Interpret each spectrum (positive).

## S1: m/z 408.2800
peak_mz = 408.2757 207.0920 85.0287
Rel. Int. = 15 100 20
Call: No annotation. Eluted at 4.3 min.

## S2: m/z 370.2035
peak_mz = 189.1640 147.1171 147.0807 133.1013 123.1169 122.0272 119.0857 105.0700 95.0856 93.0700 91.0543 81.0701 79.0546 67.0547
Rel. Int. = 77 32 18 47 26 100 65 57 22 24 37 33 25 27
assignment = [C14H21+] [C11H15+] [C10H11O+] [C10H13+] [C9H15+] [C3H8NO2S+] [C9H11+] [C8H9+] [C7H11+] [C7H9+] [C7H7+] [C6H9+] [C6H7+] [C5H7+]
Call: Likely formula C19H31NO4S ([M+H]+, ion C19H32NO4S+). Confidence 0.92. Eluted at 4.3 min.
Candidates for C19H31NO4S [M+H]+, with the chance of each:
  CCCCCCCC=CC=CC=CC(CC(=O)O)SCC(N)C(=O)O (in silico) (14%)
  something else (86%)

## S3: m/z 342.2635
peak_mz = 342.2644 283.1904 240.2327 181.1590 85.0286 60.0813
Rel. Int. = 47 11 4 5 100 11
assignment = [C19H36NO4+ (precursor)] [C16H27O4+ (loss of C3H9N)] [C15H30NO+] [C12H21O+] [C4H5O2+] [C3H10N+]
Call: [M+H]+ of CAR 12:1, C19H35NO4 (rule-based lipid annotation). Double-bond position and branching are not determined. Eluted at 4.3 min.

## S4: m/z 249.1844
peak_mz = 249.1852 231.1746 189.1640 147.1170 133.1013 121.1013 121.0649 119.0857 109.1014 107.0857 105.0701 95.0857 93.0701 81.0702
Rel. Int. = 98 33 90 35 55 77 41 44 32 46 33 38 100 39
assignment = [C16H25O2+ (precursor)] [C16H23O+ (loss of H2O)] [C14H21+ (loss of C2H4O2)] [C11H15+] [C10H13+] [C9H13+] [C8H9O+] [C9H11+] [C8H13+] [C8H11+] [C8H9+] [C7H11+] [C7H9+] [C6H9+]
Call: The ion is C16H25O2+. Confidence 1.00. Eluted at 4.3 min.

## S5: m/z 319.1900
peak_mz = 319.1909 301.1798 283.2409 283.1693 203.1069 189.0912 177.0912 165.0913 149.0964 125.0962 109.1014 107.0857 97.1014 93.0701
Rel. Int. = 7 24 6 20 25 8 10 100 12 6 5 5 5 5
assignment = [C19H27O4+ (precursor)] [C19H25O3+ (loss of H2O)] - [C19H23O2+ (loss of 2 H2O)] [C13H15O2+] [C12H13O2+] [C11H13O2+] [C10H13O2+] [C10H13O+] [C8H13O+] [C8H13+] [C8H11+] [C7H13+] [C7H9+]
Call: The ion is C19H27O4+. Confidence 1.00. Eluted at 4.3 min.

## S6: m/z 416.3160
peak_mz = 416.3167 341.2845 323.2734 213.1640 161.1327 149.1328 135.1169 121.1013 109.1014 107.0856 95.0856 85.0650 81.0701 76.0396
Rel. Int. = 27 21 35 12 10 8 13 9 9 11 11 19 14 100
assignment = [C26H42NO3+ (precursor)] [C24H37O+ (loss of C2H5NO2)] [C24H35+ (loss of C2H7NO3)] [C16H21+] [C12H17+] [C11H17+] [C10H15+] [C9H13+] [C8H13+] [C8H11+] [C7H11+] [C5H9O+] [C6H9+] [C2H6NO2+]
Call: The ion is C26H42NO3+. Likely class: Steroids and steroid derivatives. Confidence 1.00. Eluted at 4.3 min.

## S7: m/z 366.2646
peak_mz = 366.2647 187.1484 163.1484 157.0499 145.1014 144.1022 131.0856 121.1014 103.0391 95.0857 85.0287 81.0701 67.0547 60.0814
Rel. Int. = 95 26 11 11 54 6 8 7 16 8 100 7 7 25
assignment = [C21H36NO4+ (precursor)] [C14H19+] [C12H19+] [C7H9O4+] [C11H13+] [C7H14NO2+] [C10H11+] [C9H13+] [C4H7O3+] [C7H11+] [C4H5O2+] [C6H9+] [C5H7+] [C3H10N+]
Call: [M+H]+ of CAR 14:3, C21H35NO4 (rule-based lipid annotation). The chain is known only by its carbons and double bonds. Eluted at 4.3 min.

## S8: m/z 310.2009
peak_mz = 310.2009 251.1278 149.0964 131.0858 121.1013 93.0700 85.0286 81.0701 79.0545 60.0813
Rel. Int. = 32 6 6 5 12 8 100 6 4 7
assignment = [C17H28NO4+ (precursor)] [C14H19O4+ (loss of C3H9N)] [C10H13O+] [C10H11+] [C9H13+] [C7H9+] [C4H5O2+] [C6H9+] [C6H7+] [C3H10N+]
Call: acylcarnitine; CAR 10:3; C17H27NO4; [M+H]+. Eluted at 4.4 min.

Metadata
Species: Homo sapiens
Mass spectrometer: Q Exactive
Material: urine
Method: C18 positive ESI, Q Exactive
Extract: methanol
Clinical group: healthy
Title: Amerindians UrbanizationGradient
